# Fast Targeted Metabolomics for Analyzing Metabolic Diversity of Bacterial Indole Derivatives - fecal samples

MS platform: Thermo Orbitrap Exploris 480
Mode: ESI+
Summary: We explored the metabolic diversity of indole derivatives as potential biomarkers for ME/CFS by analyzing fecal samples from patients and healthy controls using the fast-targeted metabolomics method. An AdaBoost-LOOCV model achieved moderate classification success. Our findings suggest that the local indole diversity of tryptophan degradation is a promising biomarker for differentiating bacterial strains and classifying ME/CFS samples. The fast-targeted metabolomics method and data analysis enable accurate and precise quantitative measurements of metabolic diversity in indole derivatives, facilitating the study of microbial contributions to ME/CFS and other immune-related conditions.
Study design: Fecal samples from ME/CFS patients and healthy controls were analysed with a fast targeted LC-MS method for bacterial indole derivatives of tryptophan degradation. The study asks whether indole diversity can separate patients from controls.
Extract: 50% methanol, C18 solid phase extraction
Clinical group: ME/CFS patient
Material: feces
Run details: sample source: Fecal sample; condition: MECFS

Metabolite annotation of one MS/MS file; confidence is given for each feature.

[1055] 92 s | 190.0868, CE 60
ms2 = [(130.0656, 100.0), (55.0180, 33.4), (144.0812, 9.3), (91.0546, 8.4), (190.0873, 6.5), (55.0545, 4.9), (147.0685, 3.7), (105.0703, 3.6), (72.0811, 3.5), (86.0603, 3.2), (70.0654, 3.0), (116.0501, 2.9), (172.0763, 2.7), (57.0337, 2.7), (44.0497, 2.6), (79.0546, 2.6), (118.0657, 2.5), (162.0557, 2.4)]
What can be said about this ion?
Ion formula C11H12NO2+; adduct and structure open. Likely class: Indoles and derivatives. (p = 1.00).
Annotated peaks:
- m/z 190.0873 C11H12NO2+ precursor
- m/z 144.0812 C10H10N+ (loss of CH2O2)
- m/z 130.0656 C9H8N+ (loss of C2H4O2)
- m/z 91.0546 C7H7+ (loss of C4H5NO2)
- m/z 55.0545 C4H7+ (loss of C7H5NO2)
- m/z 55.0180 C3H3O+ (loss of C8H9NO)

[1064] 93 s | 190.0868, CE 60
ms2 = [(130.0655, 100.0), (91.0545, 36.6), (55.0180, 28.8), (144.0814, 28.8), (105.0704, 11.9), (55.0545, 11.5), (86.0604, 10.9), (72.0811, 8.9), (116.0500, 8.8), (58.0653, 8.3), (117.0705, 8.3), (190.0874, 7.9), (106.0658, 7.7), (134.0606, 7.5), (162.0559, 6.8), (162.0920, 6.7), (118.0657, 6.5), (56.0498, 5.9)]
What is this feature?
Ion formula C11H12NO2+; adduct and structure open. (p = 1.00).
Annotated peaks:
- m/z 190.0874 C11H12NO2+ precursor
- m/z 162.0920 C10H12NO+ (loss of CO)
- m/z 162.0559 C9H8NO2+ (loss of C2H4)
- m/z 144.0814 C10H10N+ (loss of CH2O2)
- m/z 134.0606 C8H8NO+ (loss of C3H4O)
- m/z 130.0655 C9H8N+ (loss of C2H4O2)
- m/z 118.0657 C8H8N+ (loss of C3H4O2)
- m/z 117.0705 C9H9+ (loss of C2H3NO2)
- m/z 116.0500 C8H6N+ (loss of C3H6O2)
- m/z 106.0658 C7H8N+ (loss of C4H4O2)
- m/z 105.0704 C8H9+ (loss of C3H3NO2)
- m/z 91.0545 C7H7+ (loss of C4H5NO2)
- m/z 86.0604 C4H8NO+ (loss of C7H4O)
- m/z 58.0653 C3H8N+ (loss of C8H4O2)
- m/z 56.0498 C3H6N+ (loss of C8H6O2)
- m/z 55.0545 C4H7+ (loss of C7H5NO2)
- m/z 55.0180 C3H3O+ (loss of C8H9NO)

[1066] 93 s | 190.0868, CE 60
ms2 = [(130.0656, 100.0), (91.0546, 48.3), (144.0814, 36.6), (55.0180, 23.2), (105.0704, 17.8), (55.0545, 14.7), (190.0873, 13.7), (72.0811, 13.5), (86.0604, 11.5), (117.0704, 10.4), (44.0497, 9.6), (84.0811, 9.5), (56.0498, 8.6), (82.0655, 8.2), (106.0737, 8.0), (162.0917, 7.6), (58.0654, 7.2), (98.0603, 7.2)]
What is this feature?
Ion C11H12NO2+, likely [M+H]+ of C11H11NO2; structure open. (p = 0.95).
Annotated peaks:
- m/z 190.0873 C11H12NO2+ precursor
- m/z 162.0917 C10H12NO+ (loss of CO)
- m/z 144.0814 C10H10N+ (loss of CH2O2)
- m/z 130.0656 C9H8N+ (loss of C2H4O2)
- m/z 117.0704 C9H9+ (loss of C2H3NO2)
- m/z 105.0704 C8H9+ (loss of C3H3NO2)
- m/z 98.0603 C5H8NO+ (loss of C6H4O)
- m/z 91.0546 C7H7+ (loss of C4H5NO2)
- m/z 86.0604 C4H8NO+ (loss of C7H4O)
- m/z 82.0655 C5H8N+ (loss of C6H4O2)
- m/z 58.0654 C3H8N+ (loss of C8H4O2)
- m/z 56.0498 C3H6N+ (loss of C8H6O2)
- m/z 55.0545 C4H7+ (loss of C7H5NO2)
- m/z 55.0180 C3H3O+ (loss of C8H9NO)
- m/z 44.0497 C2H6N+ (loss of C9H6O2)

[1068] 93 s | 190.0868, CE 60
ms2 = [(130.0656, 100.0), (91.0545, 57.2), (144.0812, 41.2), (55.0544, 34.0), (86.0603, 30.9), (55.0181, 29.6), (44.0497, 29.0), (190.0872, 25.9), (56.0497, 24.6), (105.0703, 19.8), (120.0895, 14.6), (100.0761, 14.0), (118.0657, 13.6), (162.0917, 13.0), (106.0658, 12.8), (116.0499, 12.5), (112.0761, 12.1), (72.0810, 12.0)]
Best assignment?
Ion formula C11H12NO2+; adduct and structure open. (p = 1.00).
Annotated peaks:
- m/z 190.0872 C11H12NO2+ precursor
- m/z 162.0917 C10H12NO+ (loss of CO)
- m/z 144.0812 C10H10N+ (loss of CH2O2)
- m/z 130.0656 C9H8N+ (loss of C2H4O2)
- m/z 118.0657 C8H8N+ (loss of C3H4O2)
- m/z 116.0499 C8H6N+ (loss of C3H6O2)
- m/z 106.0658 C7H8N+ (loss of C4H4O2)
- m/z 105.0703 C8H9+ (loss of C3H3NO2)
- m/z 91.0545 C7H7+ (loss of C4H5NO2)
- m/z 86.0603 C4H8NO+ (loss of C7H4O)
- m/z 56.0497 C3H6N+ (loss of C8H6O2)
- m/z 55.0544 C4H7+ (loss of C7H5NO2)
- m/z 55.0181 C3H3O+ (loss of C8H9NO)
- m/z 44.0497 C2H6N+ (loss of C9H6O2)

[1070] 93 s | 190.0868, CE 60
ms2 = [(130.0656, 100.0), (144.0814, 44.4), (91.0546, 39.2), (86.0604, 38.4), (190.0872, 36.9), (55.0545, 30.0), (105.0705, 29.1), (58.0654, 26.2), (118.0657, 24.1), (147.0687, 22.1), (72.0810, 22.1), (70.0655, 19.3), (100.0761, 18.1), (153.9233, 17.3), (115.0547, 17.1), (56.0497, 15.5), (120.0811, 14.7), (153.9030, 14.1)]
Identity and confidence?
Ion C11H12NO2+, likely [M+H]+ of C11H11NO2; structure open. (p = 0.93).
Annotated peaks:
- m/z 190.0872 C11H12NO2+ precursor
- m/z 147.0687 C9H9NO+•
- m/z 144.0814 C10H10N+ (loss of CH2O2)
- m/z 130.0656 C9H8N+ (loss of C2H4O2)
- m/z 120.0811 C8H10N+ (loss of C3H2O2)
- m/z 118.0657 C8H8N+ (loss of C3H4O2)
- m/z 115.0547 C9H7+ (loss of C2H5NO2)
- m/z 105.0705 C8H9+ (loss of C3H3NO2)
- m/z 91.0546 C7H7+ (loss of C4H5NO2)
- m/z 86.0604 C4H8NO+ (loss of C7H4O)
- m/z 70.0655 C4H8N+ (loss of C7H4O2)
- m/z 58.0654 C3H8N+ (loss of C8H4O2)
- m/z 56.0497 C3H6N+ (loss of C8H6O2)
- m/z 55.0545 C4H7+ (loss of C7H5NO2)

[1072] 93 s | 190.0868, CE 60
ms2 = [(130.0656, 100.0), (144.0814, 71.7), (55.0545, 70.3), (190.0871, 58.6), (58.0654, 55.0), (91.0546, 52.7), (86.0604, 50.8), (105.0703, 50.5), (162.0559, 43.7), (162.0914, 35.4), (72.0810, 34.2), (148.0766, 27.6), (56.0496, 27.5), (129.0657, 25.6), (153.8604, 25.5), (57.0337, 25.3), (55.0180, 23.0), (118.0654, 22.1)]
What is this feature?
Ion C11H12NO2+, likely [M+H]+ of C11H11NO2; structure open. (p = 0.93).
Annotated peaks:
- m/z 190.0871 C11H12NO2+ precursor
- m/z 162.0914 C10H12NO+ (loss of CO)
- m/z 162.0559 C9H8NO2+ (loss of C2H4)
- m/z 148.0766 C9H10NO+ (loss of C2H2O)
- m/z 144.0814 C10H10N+ (loss of CH2O2)
- m/z 130.0656 C9H8N+ (loss of C2H4O2)
- m/z 118.0654 C8H8N+ (loss of C3H4O2)
- m/z 105.0703 C8H9+ (loss of C3H3NO2)
- m/z 91.0546 C7H7+ (loss of C4H5NO2)
- m/z 86.0604 C4H8NO+ (loss of C7H4O)
- m/z 58.0654 C3H8N+ (loss of C8H4O2)
- m/z 57.0337 C3H5O+ (loss of C8H7NO)
- m/z 56.0496 C3H6N+ (loss of C8H6O2)
- m/z 55.0545 C4H7+ (loss of C7H5NO2)
- m/z 55.0180 C3H3O+ (loss of C8H9NO)

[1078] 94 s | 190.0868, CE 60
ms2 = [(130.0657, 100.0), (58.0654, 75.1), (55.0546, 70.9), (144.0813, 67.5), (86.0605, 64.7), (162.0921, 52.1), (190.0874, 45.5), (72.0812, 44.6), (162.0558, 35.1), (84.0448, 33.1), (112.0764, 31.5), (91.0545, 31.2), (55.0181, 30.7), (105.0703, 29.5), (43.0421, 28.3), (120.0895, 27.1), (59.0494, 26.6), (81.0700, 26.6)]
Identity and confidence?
Ion formula C11H12NO2+; adduct and structure open. (p = 0.99).
Annotated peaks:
- m/z 190.0874 C11H12NO2+ precursor
- m/z 162.0921 C10H12NO+ (loss of CO)
- m/z 162.0558 C9H8NO2+ (loss of C2H4)
- m/z 144.0813 C10H10N+ (loss of CH2O2)
- m/z 130.0657 C9H8N+ (loss of C2H4O2)
- m/z 105.0703 C8H9+ (loss of C3H3NO2)
- m/z 91.0545 C7H7+ (loss of C4H5NO2)
- m/z 86.0605 C4H8NO+ (loss of C7H4O)
- m/z 84.0448 C4H6NO+ (loss of C7H6O)
- m/z 81.0700 C6H9+ (loss of C5H3NO2)
- m/z 59.0494 C3H7O+ (loss of C8H5NO)
- m/z 58.0654 C3H8N+ (loss of C8H4O2)
- m/z 55.0546 C4H7+ (loss of C7H5NO2)
- m/z 55.0181 C3H3O+ (loss of C8H9NO)

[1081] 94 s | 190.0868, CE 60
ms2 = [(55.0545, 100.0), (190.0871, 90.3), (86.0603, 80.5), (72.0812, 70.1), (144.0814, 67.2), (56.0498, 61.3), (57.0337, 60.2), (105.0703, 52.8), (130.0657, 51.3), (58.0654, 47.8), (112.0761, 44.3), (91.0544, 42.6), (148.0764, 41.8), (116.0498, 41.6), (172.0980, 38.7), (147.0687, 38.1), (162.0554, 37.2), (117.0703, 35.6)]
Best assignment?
Ion formula C11H12NO2+; adduct and structure open. (p = 0.94).
Annotated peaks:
- m/z 190.0871 C11H12NO2+ precursor
- m/z 162.0554 C9H8NO2+ (loss of C2H4)
- m/z 148.0764 C9H10NO+ (loss of C2H2O)
- m/z 147.0687 C9H9NO+•
- m/z 144.0814 C10H10N+ (loss of CH2O2)
- m/z 130.0657 C9H8N+ (loss of C2H4O2)
- m/z 117.0703 C9H9+ (loss of C2H3NO2)
- m/z 116.0498 C8H6N+ (loss of C3H6O2)
- m/z 105.0703 C8H9+ (loss of C3H3NO2)
- m/z 91.0544 C7H7+ (loss of C4H5NO2)
- m/z 86.0603 C4H8NO+ (loss of C7H4O)
- m/z 58.0654 C3H8N+ (loss of C8H4O2)
- m/z 57.0337 C3H5O+ (loss of C8H7NO)
- m/z 56.0498 C3H6N+ (loss of C8H6O2)
- m/z 55.0545 C4H7+ (loss of C7H5NO2)

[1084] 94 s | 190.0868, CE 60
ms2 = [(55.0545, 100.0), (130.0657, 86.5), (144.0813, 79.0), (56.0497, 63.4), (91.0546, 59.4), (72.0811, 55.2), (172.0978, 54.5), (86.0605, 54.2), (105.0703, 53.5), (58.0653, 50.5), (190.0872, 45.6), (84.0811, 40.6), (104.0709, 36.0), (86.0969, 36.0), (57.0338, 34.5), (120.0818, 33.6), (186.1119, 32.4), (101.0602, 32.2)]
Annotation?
Ion formula C11H12NO2+; adduct and structure open. Likely class: Indoles and derivatives. (p = 0.99).
Possible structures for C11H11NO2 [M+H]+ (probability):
- Indole-3-propionic acid, O=C(O)CCc1c[nH]c2ccccc12: 30%
- something else: 70%
Annotated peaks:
- m/z 190.0872 C11H12NO2+ precursor
- m/z 144.0813 C10H10N+ (loss of CH2O2)
- m/z 130.0657 C9H8N+ (loss of C2H4O2)
- m/z 120.0818 C8H10N+ (loss of C3H2O2)
- m/z 105.0703 C8H9+ (loss of C3H3NO2)
- m/z 101.0602 C5H9O2+ (loss of C6H3N)
- m/z 91.0546 C7H7+ (loss of C4H5NO2)
- m/z 86.0605 C4H8NO+ (loss of C7H4O)
- m/z 58.0653 C3H8N+ (loss of C8H4O2)
- m/z 57.0338 C3H5O+ (loss of C8H7NO)
- m/z 56.0497 C3H6N+ (loss of C8H6O2)
- m/z 55.0545 C4H7+ (loss of C7H5NO2)

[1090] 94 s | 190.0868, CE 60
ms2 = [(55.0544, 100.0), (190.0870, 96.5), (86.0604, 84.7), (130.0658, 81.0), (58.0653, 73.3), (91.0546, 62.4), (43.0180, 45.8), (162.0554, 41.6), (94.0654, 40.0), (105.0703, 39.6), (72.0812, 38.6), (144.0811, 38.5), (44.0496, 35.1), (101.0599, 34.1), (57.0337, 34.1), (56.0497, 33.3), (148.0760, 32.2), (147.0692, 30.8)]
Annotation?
Ion formula C11H12NO2+; adduct and structure open. (p = 0.97).
Annotated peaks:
- m/z 190.0870 C11H12NO2+ precursor
- m/z 162.0554 C9H8NO2+ (loss of C2H4)
- m/z 148.0760 C9H10NO+ (loss of C2H2O)
- m/z 147.0692 C9H9NO+•
- m/z 144.0811 C10H10N+ (loss of CH2O2)
- m/z 130.0658 C9H8N+ (loss of C2H4O2)
- m/z 105.0703 C8H9+ (loss of C3H3NO2)
- m/z 101.0599 C5H9O2+ (loss of C6H3N)
- m/z 94.0654 C6H8N+ (loss of C5H4O2)
- m/z 91.0546 C7H7+ (loss of C4H5NO2)
- m/z 86.0604 C4H8NO+ (loss of C7H4O)
- m/z 58.0653 C3H8N+ (loss of C8H4O2)
- m/z 57.0337 C3H5O+ (loss of C8H7NO)
- m/z 56.0497 C3H6N+ (loss of C8H6O2)
- m/z 55.0544 C4H7+ (loss of C7H5NO2)
- m/z 44.0496 C2H6N+ (loss of C9H6O2)
- m/z 43.0180 C2H3O+ (loss of C9H9NO)

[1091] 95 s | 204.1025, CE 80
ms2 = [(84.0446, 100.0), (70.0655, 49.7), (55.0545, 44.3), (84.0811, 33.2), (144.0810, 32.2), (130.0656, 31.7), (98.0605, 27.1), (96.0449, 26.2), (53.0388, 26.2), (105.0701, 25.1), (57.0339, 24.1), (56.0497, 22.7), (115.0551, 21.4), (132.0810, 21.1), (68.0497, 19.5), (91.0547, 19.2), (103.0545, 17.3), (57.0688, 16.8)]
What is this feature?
Ion formula C12H14NO2+; adduct and structure open. (p = 0.99).
Annotated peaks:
- m/z 144.0810 C10H10N+ (loss of C2H4O2)
- m/z 132.0810 C9H10N+ (loss of C3H4O2)
- m/z 130.0656 C9H8N+ (loss of C3H6O2)
- m/z 115.0551 C9H7+ (loss of C3H7NO2)
- m/z 105.0701 C8H9+ (loss of C4H5NO2)
- m/z 103.0545 C8H7+ (loss of C4H7NO2)
- m/z 98.0605 C5H8NO+ (loss of C7H6O)
- m/z 96.0449 C5H6NO+ (loss of C7H8O)
- m/z 91.0547 C7H7+ (loss of C5H7NO2)
- m/z 84.0811 C5H10N+ (loss of C7H4O2)
- m/z 84.0446 C4H6NO+ (loss of C8H8O)
- m/z 70.0655 C4H8N+ (loss of C8H6O2)
- m/z 68.0497 C4H6N+ (loss of C8H8O2)
- m/z 57.0339 C3H5O+ (loss of C9H9NO)
- m/z 56.0497 C3H6N+ (loss of C9H8O2)
- m/z 55.0545 C4H7+ (loss of C8H7NO2)
- m/z 53.0388 C4H5+ (loss of C8H9NO2)

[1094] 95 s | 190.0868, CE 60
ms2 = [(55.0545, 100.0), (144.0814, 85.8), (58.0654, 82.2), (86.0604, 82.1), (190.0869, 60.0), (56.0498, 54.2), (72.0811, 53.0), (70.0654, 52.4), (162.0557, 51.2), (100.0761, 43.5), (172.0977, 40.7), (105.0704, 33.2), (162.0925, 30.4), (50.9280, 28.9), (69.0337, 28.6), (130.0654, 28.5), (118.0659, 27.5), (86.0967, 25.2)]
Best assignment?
Ion formula C11H12NO2+; adduct and structure open. (p = 0.99).
Annotated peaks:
- m/z 190.0869 C11H12NO2+ precursor
- m/z 162.0925 C10H12NO+ (loss of CO)
- m/z 162.0557 C9H8NO2+ (loss of C2H4)
- m/z 144.0814 C10H10N+ (loss of CH2O2)
- m/z 130.0654 C9H8N+ (loss of C2H4O2)
- m/z 118.0659 C8H8N+ (loss of C3H4O2)
- m/z 105.0704 C8H9+ (loss of C3H3NO2)
- m/z 86.0604 C4H8NO+ (loss of C7H4O)
- m/z 70.0654 C4H8N+ (loss of C7H4O2)
- m/z 69.0337 C4H5O+ (loss of C7H7NO)
- m/z 58.0654 C3H8N+ (loss of C8H4O2)
- m/z 56.0498 C3H6N+ (loss of C8H6O2)
- m/z 55.0545 C4H7+ (loss of C7H5NO2)

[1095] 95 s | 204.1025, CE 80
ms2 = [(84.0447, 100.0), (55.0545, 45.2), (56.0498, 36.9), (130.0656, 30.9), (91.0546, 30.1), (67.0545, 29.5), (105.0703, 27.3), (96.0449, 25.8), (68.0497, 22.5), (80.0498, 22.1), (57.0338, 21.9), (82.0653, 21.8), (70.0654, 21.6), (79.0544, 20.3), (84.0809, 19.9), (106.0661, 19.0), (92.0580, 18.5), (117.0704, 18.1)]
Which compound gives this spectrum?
Ion formula C12H14NO2+; adduct and structure open. (p = 0.97).
Annotated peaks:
- m/z 130.0656 C9H8N+ (loss of C3H6O2)
- m/z 117.0704 C9H9+ (loss of C3H5NO2)
- m/z 106.0661 C7H8N+ (loss of C5H6O2)
- m/z 105.0703 C8H9+ (loss of C4H5NO2)
- m/z 96.0449 C5H6NO+ (loss of C7H8O)
- m/z 91.0546 C7H7+ (loss of C5H7NO2)
- m/z 84.0809 C5H10N+ (loss of C7H4O2)
- m/z 84.0447 C4H6NO+ (loss of C8H8O)
- m/z 82.0653 C5H8N+ (loss of C7H6O2)
- m/z 80.0498 C5H6N+ (loss of C7H8O2)
- m/z 79.0544 C6H7+ (loss of C6H7NO2)
- m/z 70.0654 C4H8N+ (loss of C8H6O2)
- m/z 68.0497 C4H6N+ (loss of C8H8O2)
- m/z 67.0545 C5H7+ (loss of C7H7NO2)
- m/z 57.0338 C3H5O+ (loss of C9H9NO)
- m/z 56.0498 C3H6N+ (loss of C9H8O2)
- m/z 55.0545 C4H7+ (loss of C8H7NO2)

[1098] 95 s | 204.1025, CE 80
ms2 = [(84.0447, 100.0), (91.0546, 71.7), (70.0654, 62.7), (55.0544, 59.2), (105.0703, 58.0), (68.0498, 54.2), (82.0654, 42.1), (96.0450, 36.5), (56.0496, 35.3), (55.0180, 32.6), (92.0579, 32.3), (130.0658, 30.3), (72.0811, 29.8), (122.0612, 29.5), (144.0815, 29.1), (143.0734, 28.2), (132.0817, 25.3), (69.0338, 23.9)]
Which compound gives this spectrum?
Ion formula C12H14NO2+; adduct and structure open. (p = 0.98).
Annotated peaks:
- m/z 144.0815 C10H10N+ (loss of C2H4O2)
- m/z 143.0734 C10H9N+•
- m/z 132.0817 C9H10N+ (loss of C3H4O2)
- m/z 130.0658 C9H8N+ (loss of C3H6O2)
- m/z 122.0612 C7H8NO+ (loss of C5H6O)
- m/z 105.0703 C8H9+ (loss of C4H5NO2)
- m/z 96.0450 C5H6NO+ (loss of C7H8O)
- m/z 91.0546 C7H7+ (loss of C5H7NO2)
- m/z 84.0447 C4H6NO+ (loss of C8H8O)
- m/z 82.0654 C5H8N+ (loss of C7H6O2)
- m/z 72.0811 C4H10N+ (loss of C8H4O2)
- m/z 70.0654 C4H8N+ (loss of C8H6O2)
- m/z 69.0338 C4H5O+ (loss of C8H9NO)
- m/z 68.0498 C4H6N+ (loss of C8H8O2)
- m/z 56.0496 C3H6N+ (loss of C9H8O2)
- m/z 55.0544 C4H7+ (loss of C8H7NO2)
- m/z 55.0180 C3H3O+ (loss of C9H11NO)

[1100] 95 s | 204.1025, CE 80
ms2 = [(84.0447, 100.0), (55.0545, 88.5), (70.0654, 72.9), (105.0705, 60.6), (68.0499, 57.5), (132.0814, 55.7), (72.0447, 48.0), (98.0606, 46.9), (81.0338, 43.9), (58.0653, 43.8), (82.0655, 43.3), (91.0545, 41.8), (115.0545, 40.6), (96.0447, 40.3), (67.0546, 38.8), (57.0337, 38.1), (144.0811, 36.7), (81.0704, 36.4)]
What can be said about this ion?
Ion formula C12H14NO2+; adduct and structure open. (p = 0.91).
Annotated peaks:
- m/z 144.0811 C10H10N+ (loss of C2H4O2)
- m/z 132.0814 C9H10N+ (loss of C3H4O2)
- m/z 115.0545 C9H7+ (loss of C3H7NO2)
- m/z 105.0705 C8H9+ (loss of C4H5NO2)
- m/z 98.0606 C5H8NO+ (loss of C7H6O)
- m/z 96.0447 C5H6NO+ (loss of C7H8O)
- m/z 91.0545 C7H7+ (loss of C5H7NO2)
- m/z 84.0447 C4H6NO+ (loss of C8H8O)
- m/z 82.0655 C5H8N+ (loss of C7H6O2)
- m/z 81.0704 C6H9+ (loss of C6H5NO2)
- m/z 81.0338 C5H5O+ (loss of C7H9NO)
- m/z 72.0447 C3H6NO+ (loss of C9H8O)
- m/z 70.0654 C4H8N+ (loss of C8H6O2)
- m/z 68.0499 C4H6N+ (loss of C8H8O2)
- m/z 67.0546 C5H7+ (loss of C7H7NO2)
- m/z 58.0653 C3H8N+ (loss of C9H6O2)
- m/z 57.0337 C3H5O+ (loss of C9H9NO)
- m/z 55.0545 C4H7+ (loss of C8H7NO2)

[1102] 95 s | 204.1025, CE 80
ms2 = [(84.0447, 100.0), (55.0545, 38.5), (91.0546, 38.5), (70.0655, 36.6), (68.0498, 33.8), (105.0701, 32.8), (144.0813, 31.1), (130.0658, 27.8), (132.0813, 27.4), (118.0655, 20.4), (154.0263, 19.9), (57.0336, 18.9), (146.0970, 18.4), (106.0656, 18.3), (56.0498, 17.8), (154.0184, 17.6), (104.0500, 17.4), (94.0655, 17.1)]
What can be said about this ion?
Ion formula C12H14NO2+; adduct and structure open. (p = 0.97).
Annotated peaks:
- m/z 146.0970 C10H12N+ (loss of C2H2O2)
- m/z 144.0813 C10H10N+ (loss of C2H4O2)
- m/z 132.0813 C9H10N+ (loss of C3H4O2)
- m/z 130.0658 C9H8N+ (loss of C3H6O2)
- m/z 118.0655 C8H8N+ (loss of C4H6O2)
- m/z 106.0656 C7H8N+ (loss of C5H6O2)
- m/z 105.0701 C8H9+ (loss of C4H5NO2)
- m/z 104.0500 C7H6N+ (loss of C5H8O2)
- m/z 94.0655 C6H8N+ (loss of C6H6O2)
- m/z 91.0546 C7H7+ (loss of C5H7NO2)
- m/z 84.0447 C4H6NO+ (loss of C8H8O)
- m/z 70.0655 C4H8N+ (loss of C8H6O2)
- m/z 68.0498 C4H6N+ (loss of C8H8O2)
- m/z 57.0336 C3H5O+ (loss of C9H9NO)
- m/z 56.0498 C3H6N+ (loss of C9H8O2)
- m/z 55.0545 C4H7+ (loss of C8H7NO2)

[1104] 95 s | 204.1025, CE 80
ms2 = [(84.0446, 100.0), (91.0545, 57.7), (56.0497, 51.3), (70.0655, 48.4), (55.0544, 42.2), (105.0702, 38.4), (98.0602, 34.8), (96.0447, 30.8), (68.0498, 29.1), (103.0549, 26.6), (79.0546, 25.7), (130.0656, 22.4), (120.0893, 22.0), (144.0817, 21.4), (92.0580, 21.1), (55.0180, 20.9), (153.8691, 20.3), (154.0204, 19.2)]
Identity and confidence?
Ion formula C12H14NO2+; adduct and structure open. (p = 0.91).
Annotated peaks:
- m/z 144.0817 C10H10N+ (loss of C2H4O2)
- m/z 130.0656 C9H8N+ (loss of C3H6O2)
- m/z 105.0702 C8H9+ (loss of C4H5NO2)
- m/z 103.0549 C8H7+ (loss of C4H7NO2)
- m/z 98.0602 C5H8NO+ (loss of C7H6O)
- m/z 96.0447 C5H6NO+ (loss of C7H8O)
- m/z 91.0545 C7H7+ (loss of C5H7NO2)
- m/z 84.0446 C4H6NO+ (loss of C8H8O)
- m/z 79.0546 C6H7+ (loss of C6H7NO2)
- m/z 70.0655 C4H8N+ (loss of C8H6O2)
- m/z 68.0498 C4H6N+ (loss of C8H8O2)
- m/z 56.0497 C3H6N+ (loss of C9H8O2)
- m/z 55.0544 C4H7+ (loss of C8H7NO2)
- m/z 55.0180 C3H3O+ (loss of C9H11NO)

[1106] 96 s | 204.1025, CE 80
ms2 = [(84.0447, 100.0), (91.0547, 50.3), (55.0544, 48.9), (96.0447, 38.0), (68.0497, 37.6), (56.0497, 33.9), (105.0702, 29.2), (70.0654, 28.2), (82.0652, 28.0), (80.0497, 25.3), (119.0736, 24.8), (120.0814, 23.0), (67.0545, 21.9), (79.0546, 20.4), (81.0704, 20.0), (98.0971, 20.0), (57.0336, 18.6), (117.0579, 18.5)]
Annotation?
Ion formula C12H14NO2+; adduct and structure open. (p = 0.97).
Annotated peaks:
- m/z 120.0814 C8H10N+ (loss of C4H4O2)
- m/z 119.0736 C8H9N+•
- m/z 117.0579 C8H7N+•
- m/z 105.0702 C8H9+ (loss of C4H5NO2)
- m/z 96.0447 C5H6NO+ (loss of C7H8O)
- m/z 91.0547 C7H7+ (loss of C5H7NO2)
- m/z 84.0447 C4H6NO+ (loss of C8H8O)
- m/z 82.0652 C5H8N+ (loss of C7H6O2)
- m/z 81.0704 C6H9+ (loss of C6H5NO2)
- m/z 80.0497 C5H6N+ (loss of C7H8O2)
- m/z 79.0546 C6H7+ (loss of C6H7NO2)
- m/z 70.0654 C4H8N+ (loss of C8H6O2)
- m/z 68.0497 C4H6N+ (loss of C8H8O2)
- m/z 67.0545 C5H7+ (loss of C7H7NO2)
- m/z 57.0336 C3H5O+ (loss of C9H9NO)
- m/z 56.0497 C3H6N+ (loss of C9H8O2)
- m/z 55.0544 C4H7+ (loss of C8H7NO2)

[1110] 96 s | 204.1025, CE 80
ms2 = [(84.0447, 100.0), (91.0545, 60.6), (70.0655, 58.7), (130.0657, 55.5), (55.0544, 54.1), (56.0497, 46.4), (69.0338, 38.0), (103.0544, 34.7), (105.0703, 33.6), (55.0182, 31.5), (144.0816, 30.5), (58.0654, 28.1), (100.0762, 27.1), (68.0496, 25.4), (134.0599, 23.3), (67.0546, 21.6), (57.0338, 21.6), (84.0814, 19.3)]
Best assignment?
Ion formula C12H14NO2+; adduct and structure open. (p = 0.99).
Annotated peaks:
- m/z 144.0816 C10H10N+ (loss of C2H4O2)
- m/z 134.0599 C8H8NO+ (loss of C4H6O)
- m/z 130.0657 C9H8N+ (loss of C3H6O2)
- m/z 105.0703 C8H9+ (loss of C4H5NO2)
- m/z 103.0544 C8H7+ (loss of C4H7NO2)
- m/z 100.0762 C5H10NO+ (loss of C7H4O)
- m/z 91.0545 C7H7+ (loss of C5H7NO2)
- m/z 84.0814 C5H10N+ (loss of C7H4O2)
- m/z 84.0447 C4H6NO+ (loss of C8H8O)
- m/z 70.0655 C4H8N+ (loss of C8H6O2)
- m/z 69.0338 C4H5O+ (loss of C8H9NO)
- m/z 68.0496 C4H6N+ (loss of C8H8O2)
- m/z 67.0546 C5H7+ (loss of C7H7NO2)
- m/z 58.0654 C3H8N+ (loss of C9H6O2)
- m/z 57.0338 C3H5O+ (loss of C9H9NO)
- m/z 56.0497 C3H6N+ (loss of C9H8O2)
- m/z 55.0544 C4H7+ (loss of C8H7NO2)
- m/z 55.0182 C3H3O+ (loss of C9H11NO)

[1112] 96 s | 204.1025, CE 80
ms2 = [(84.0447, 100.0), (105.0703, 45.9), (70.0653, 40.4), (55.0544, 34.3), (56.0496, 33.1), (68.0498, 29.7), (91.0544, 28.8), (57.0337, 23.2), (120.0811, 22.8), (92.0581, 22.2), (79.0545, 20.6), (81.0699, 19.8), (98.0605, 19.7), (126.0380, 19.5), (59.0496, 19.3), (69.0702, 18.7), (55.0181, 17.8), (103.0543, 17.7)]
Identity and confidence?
Ion formula C12H14NO2+; adduct and structure open. (p = 0.94).
Annotated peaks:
- m/z 120.0811 C8H10N+ (loss of C4H4O2)
- m/z 105.0703 C8H9+ (loss of C4H5NO2)
- m/z 103.0543 C8H7+ (loss of C4H7NO2)
- m/z 98.0605 C5H8NO+ (loss of C7H6O)
- m/z 91.0544 C7H7+ (loss of C5H7NO2)
- m/z 84.0447 C4H6NO+ (loss of C8H8O)
- m/z 81.0699 C6H9+ (loss of C6H5NO2)
- m/z 79.0545 C6H7+ (loss of C6H7NO2)
- m/z 70.0653 C4H8N+ (loss of C8H6O2)
- m/z 69.0702 C5H9+ (loss of C7H5NO2)
- m/z 68.0498 C4H6N+ (loss of C8H8O2)
- m/z 59.0496 C3H7O+ (loss of C9H7NO)
- m/z 57.0337 C3H5O+ (loss of C9H9NO)
- m/z 56.0496 C3H6N+ (loss of C9H8O2)
- m/z 55.0544 C4H7+ (loss of C8H7NO2)
- m/z 55.0181 C3H3O+ (loss of C9H11NO)

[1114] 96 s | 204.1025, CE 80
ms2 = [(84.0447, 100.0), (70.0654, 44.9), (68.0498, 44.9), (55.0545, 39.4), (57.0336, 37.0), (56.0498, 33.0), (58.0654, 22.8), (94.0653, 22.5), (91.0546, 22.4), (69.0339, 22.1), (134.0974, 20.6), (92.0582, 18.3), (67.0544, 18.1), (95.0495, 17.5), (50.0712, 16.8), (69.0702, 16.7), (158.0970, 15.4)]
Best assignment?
Ion formula C12H14NO2+; adduct and structure open. (p = 0.94).
Annotated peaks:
- m/z 158.0970 C11H12N+ (loss of CH2O2)
- m/z 134.0974 C9H12N+ (loss of C3H2O2)
- m/z 95.0495 C6H7O+ (loss of C6H7NO)
- m/z 94.0653 C6H8N+ (loss of C6H6O2)
- m/z 91.0546 C7H7+ (loss of C5H7NO2)
- m/z 84.0447 C4H6NO+ (loss of C8H8O)
- m/z 70.0654 C4H8N+ (loss of C8H6O2)
- m/z 69.0702 C5H9+ (loss of C7H5NO2)
- m/z 69.0339 C4H5O+ (loss of C8H9NO)
- m/z 68.0498 C4H6N+ (loss of C8H8O2)
- m/z 67.0544 C5H7+ (loss of C7H7NO2)
- m/z 58.0654 C3H8N+ (loss of C9H6O2)
- m/z 57.0336 C3H5O+ (loss of C9H9NO)
- m/z 56.0498 C3H6N+ (loss of C9H8O2)
- m/z 55.0545 C4H7+ (loss of C8H7NO2)

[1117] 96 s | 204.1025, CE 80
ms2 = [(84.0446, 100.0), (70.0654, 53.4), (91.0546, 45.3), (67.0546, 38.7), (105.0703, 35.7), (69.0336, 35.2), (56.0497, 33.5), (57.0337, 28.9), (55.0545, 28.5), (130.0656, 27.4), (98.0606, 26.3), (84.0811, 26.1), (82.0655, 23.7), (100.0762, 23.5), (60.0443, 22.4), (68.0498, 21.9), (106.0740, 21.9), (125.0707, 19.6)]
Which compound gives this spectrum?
Ion formula C12H14NO2+; adduct and structure open. (p = 0.99).
Annotated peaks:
- m/z 130.0656 C9H8N+ (loss of C3H6O2)
- m/z 105.0703 C8H9+ (loss of C4H5NO2)
- m/z 100.0762 C5H10NO+ (loss of C7H4O)
- m/z 98.0606 C5H8NO+ (loss of C7H6O)
- m/z 91.0546 C7H7+ (loss of C5H7NO2)
- m/z 84.0811 C5H10N+ (loss of C7H4O2)
- m/z 84.0446 C4H6NO+ (loss of C8H8O)
- m/z 82.0655 C5H8N+ (loss of C7H6O2)
- m/z 70.0654 C4H8N+ (loss of C8H6O2)
- m/z 69.0336 C4H5O+ (loss of C8H9NO)
- m/z 68.0498 C4H6N+ (loss of C8H8O2)
- m/z 67.0546 C5H7+ (loss of C7H7NO2)
- m/z 60.0443 C2H6NO+ (loss of C10H8O)
- m/z 57.0337 C3H5O+ (loss of C9H9NO)
- m/z 56.0497 C3H6N+ (loss of C9H8O2)
- m/z 55.0545 C4H7+ (loss of C8H7NO2)

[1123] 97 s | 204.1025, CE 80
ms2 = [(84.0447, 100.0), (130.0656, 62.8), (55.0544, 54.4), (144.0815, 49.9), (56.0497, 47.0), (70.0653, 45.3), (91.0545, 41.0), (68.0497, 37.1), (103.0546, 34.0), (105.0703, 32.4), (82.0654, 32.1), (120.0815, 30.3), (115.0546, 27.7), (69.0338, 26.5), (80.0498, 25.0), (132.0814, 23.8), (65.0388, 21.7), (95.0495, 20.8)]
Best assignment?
Ion formula C12H14NO2+; adduct and structure open. (p = 0.97).
Annotated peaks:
- m/z 144.0815 C10H10N+ (loss of C2H4O2)
- m/z 132.0814 C9H10N+ (loss of C3H4O2)
- m/z 130.0656 C9H8N+ (loss of C3H6O2)
- m/z 120.0815 C8H10N+ (loss of C4H4O2)
- m/z 115.0546 C9H7+ (loss of C3H7NO2)
- m/z 105.0703 C8H9+ (loss of C4H5NO2)
- m/z 103.0546 C8H7+ (loss of C4H7NO2)
- m/z 95.0495 C6H7O+ (loss of C6H7NO)
- m/z 91.0545 C7H7+ (loss of C5H7NO2)
- m/z 84.0447 C4H6NO+ (loss of C8H8O)
- m/z 82.0654 C5H8N+ (loss of C7H6O2)
- m/z 80.0498 C5H6N+ (loss of C7H8O2)
- m/z 70.0653 C4H8N+ (loss of C8H6O2)
- m/z 69.0338 C4H5O+ (loss of C8H9NO)
- m/z 68.0497 C4H6N+ (loss of C8H8O2)
- m/z 65.0388 C5H5+ (loss of C7H9NO2)
- m/z 56.0497 C3H6N+ (loss of C9H8O2)
- m/z 55.0544 C4H7+ (loss of C8H7NO2)

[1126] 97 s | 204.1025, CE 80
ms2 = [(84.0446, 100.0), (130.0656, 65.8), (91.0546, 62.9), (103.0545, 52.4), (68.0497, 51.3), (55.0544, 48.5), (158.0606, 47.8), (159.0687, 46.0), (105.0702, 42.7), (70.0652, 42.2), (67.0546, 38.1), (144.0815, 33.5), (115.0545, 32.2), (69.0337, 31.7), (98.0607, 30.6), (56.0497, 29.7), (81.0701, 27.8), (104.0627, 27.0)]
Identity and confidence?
Ion formula C12H14NO2+; adduct and structure open. (p = 0.97).
Annotated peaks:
- m/z 159.0687 C10H9NO+•
- m/z 158.0606 C10H8NO+ (loss of C2H6O)
- m/z 144.0815 C10H10N+ (loss of C2H4O2)
- m/z 130.0656 C9H8N+ (loss of C3H6O2)
- m/z 115.0545 C9H7+ (loss of C3H7NO2)
- m/z 105.0702 C8H9+ (loss of C4H5NO2)
- m/z 104.0627 C8H8+•
- m/z 103.0545 C8H7+ (loss of C4H7NO2)
- m/z 98.0607 C5H8NO+ (loss of C7H6O)
- m/z 91.0546 C7H7+ (loss of C5H7NO2)
- m/z 84.0446 C4H6NO+ (loss of C8H8O)
- m/z 81.0701 C6H9+ (loss of C6H5NO2)
- m/z 70.0652 C4H8N+ (loss of C8H6O2)
- m/z 69.0337 C4H5O+ (loss of C8H9NO)
- m/z 68.0497 C4H6N+ (loss of C8H8O2)
- m/z 67.0546 C5H7+ (loss of C7H7NO2)
- m/z 56.0497 C3H6N+ (loss of C9H8O2)
- m/z 55.0544 C4H7+ (loss of C8H7NO2)

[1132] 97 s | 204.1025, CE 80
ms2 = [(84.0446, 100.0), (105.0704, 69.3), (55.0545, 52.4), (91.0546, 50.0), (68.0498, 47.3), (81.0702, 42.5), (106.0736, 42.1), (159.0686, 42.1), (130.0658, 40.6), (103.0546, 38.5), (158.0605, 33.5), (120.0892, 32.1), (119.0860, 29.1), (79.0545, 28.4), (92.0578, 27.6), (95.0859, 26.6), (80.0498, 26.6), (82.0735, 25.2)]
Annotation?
Ion formula C12H14NO2+; adduct and structure open. (p = 1.00).
Annotated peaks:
- m/z 159.0686 C10H9NO+•
- m/z 158.0605 C10H8NO+ (loss of C2H6O)
- m/z 130.0658 C9H8N+ (loss of C3H6O2)
- m/z 119.0860 C9H11+ (loss of C3H3NO2)
- m/z 105.0704 C8H9+ (loss of C4H5NO2)
- m/z 103.0546 C8H7+ (loss of C4H7NO2)
- m/z 95.0859 C7H11+ (loss of C5H3NO2)
- m/z 91.0546 C7H7+ (loss of C5H7NO2)
- m/z 84.0446 C4H6NO+ (loss of C8H8O)
- m/z 81.0702 C6H9+ (loss of C6H5NO2)
- m/z 80.0498 C5H6N+ (loss of C7H8O2)
- m/z 79.0545 C6H7+ (loss of C6H7NO2)
- m/z 68.0498 C4H6N+ (loss of C8H8O2)
- m/z 55.0545 C4H7+ (loss of C8H7NO2)

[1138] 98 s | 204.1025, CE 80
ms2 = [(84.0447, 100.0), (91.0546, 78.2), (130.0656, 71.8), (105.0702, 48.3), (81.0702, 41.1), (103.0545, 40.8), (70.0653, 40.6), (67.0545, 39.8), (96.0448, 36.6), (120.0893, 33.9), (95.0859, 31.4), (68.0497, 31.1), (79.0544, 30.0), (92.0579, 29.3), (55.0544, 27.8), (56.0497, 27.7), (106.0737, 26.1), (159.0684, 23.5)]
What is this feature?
Ion formula C12H14NO2+; adduct and structure open. (p = 0.97).
Annotated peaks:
- m/z 159.0684 C10H9NO+•
- m/z 130.0656 C9H8N+ (loss of C3H6O2)
- m/z 105.0702 C8H9+ (loss of C4H5NO2)
- m/z 103.0545 C8H7+ (loss of C4H7NO2)
- m/z 96.0448 C5H6NO+ (loss of C7H8O)
- m/z 95.0859 C7H11+ (loss of C5H3NO2)
- m/z 91.0546 C7H7+ (loss of C5H7NO2)
- m/z 84.0447 C4H6NO+ (loss of C8H8O)
- m/z 81.0702 C6H9+ (loss of C6H5NO2)
- m/z 79.0544 C6H7+ (loss of C6H7NO2)
- m/z 70.0653 C4H8N+ (loss of C8H6O2)
- m/z 68.0497 C4H6N+ (loss of C8H8O2)
- m/z 67.0545 C5H7+ (loss of C7H7NO2)
- m/z 56.0497 C3H6N+ (loss of C9H8O2)
- m/z 55.0544 C4H7+ (loss of C8H7NO2)

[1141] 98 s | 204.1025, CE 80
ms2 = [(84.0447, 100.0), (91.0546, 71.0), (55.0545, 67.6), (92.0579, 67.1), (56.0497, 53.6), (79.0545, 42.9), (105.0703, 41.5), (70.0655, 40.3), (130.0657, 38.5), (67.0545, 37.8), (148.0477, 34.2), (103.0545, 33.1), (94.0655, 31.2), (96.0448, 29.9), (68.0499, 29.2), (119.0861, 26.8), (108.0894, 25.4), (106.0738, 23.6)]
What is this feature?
Ion formula C12H14NO2+; adduct and structure open. (p = 0.97).
Annotated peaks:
- m/z 130.0657 C9H8N+ (loss of C3H6O2)
- m/z 119.0861 C9H11+ (loss of C3H3NO2)
- m/z 105.0703 C8H9+ (loss of C4H5NO2)
- m/z 103.0545 C8H7+ (loss of C4H7NO2)
- m/z 96.0448 C5H6NO+ (loss of C7H8O)
- m/z 94.0655 C6H8N+ (loss of C6H6O2)
- m/z 91.0546 C7H7+ (loss of C5H7NO2)
- m/z 84.0447 C4H6NO+ (loss of C8H8O)
- m/z 79.0545 C6H7+ (loss of C6H7NO2)
- m/z 70.0655 C4H8N+ (loss of C8H6O2)
- m/z 68.0499 C4H6N+ (loss of C8H8O2)
- m/z 67.0545 C5H7+ (loss of C7H7NO2)
- m/z 56.0497 C3H6N+ (loss of C9H8O2)
- m/z 55.0545 C4H7+ (loss of C8H7NO2)

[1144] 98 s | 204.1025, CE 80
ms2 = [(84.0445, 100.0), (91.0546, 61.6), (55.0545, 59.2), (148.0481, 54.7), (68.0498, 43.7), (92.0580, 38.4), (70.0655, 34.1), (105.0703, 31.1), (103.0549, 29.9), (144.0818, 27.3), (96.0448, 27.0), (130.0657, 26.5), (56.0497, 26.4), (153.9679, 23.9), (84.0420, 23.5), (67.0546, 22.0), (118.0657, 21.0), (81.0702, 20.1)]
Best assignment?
Ion formula C12H14NO2+; adduct and structure open. (p = 0.91).
Annotated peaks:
- m/z 144.0818 C10H10N+ (loss of C2H4O2)
- m/z 130.0657 C9H8N+ (loss of C3H6O2)
- m/z 118.0657 C8H8N+ (loss of C4H6O2)
- m/z 105.0703 C8H9+ (loss of C4H5NO2)
- m/z 103.0549 C8H7+ (loss of C4H7NO2)
- m/z 96.0448 C5H6NO+ (loss of C7H8O)
- m/z 91.0546 C7H7+ (loss of C5H7NO2)
- m/z 84.0445 C4H6NO+ (loss of C8H8O)
- m/z 81.0702 C6H9+ (loss of C6H5NO2)
- m/z 70.0655 C4H8N+ (loss of C8H6O2)
- m/z 68.0498 C4H6N+ (loss of C8H8O2)
- m/z 67.0546 C5H7+ (loss of C7H7NO2)
- m/z 56.0497 C3H6N+ (loss of C9H8O2)
- m/z 55.0545 C4H7+ (loss of C8H7NO2)

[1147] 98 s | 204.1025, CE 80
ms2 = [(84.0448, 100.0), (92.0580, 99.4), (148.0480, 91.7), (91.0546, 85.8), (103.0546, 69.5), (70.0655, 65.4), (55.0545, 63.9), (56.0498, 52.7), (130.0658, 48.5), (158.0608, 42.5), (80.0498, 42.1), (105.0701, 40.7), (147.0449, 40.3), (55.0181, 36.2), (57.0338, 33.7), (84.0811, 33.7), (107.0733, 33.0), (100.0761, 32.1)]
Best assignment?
Ion formula C12H14NO2+; adduct and structure open. (p = 0.98).
Annotated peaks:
- m/z 158.0608 C10H8NO+ (loss of C2H6O)
- m/z 147.0449 C9H7O2+ (loss of C3H7N)
- m/z 130.0658 C9H8N+ (loss of C3H6O2)
- m/z 107.0733 C7H9N+•
- m/z 105.0701 C8H9+ (loss of C4H5NO2)
- m/z 103.0546 C8H7+ (loss of C4H7NO2)
- m/z 100.0761 C5H10NO+ (loss of C7H4O)
- m/z 91.0546 C7H7+ (loss of C5H7NO2)
- m/z 84.0811 C5H10N+ (loss of C7H4O2)
- m/z 84.0448 C4H6NO+ (loss of C8H8O)
- m/z 80.0498 C5H6N+ (loss of C7H8O2)
- m/z 70.0655 C4H8N+ (loss of C8H6O2)
- m/z 57.0338 C3H5O+ (loss of C9H9NO)
- m/z 56.0498 C3H6N+ (loss of C9H8O2)
- m/z 55.0545 C4H7+ (loss of C8H7NO2)
- m/z 55.0181 C3H3O+ (loss of C9H11NO)
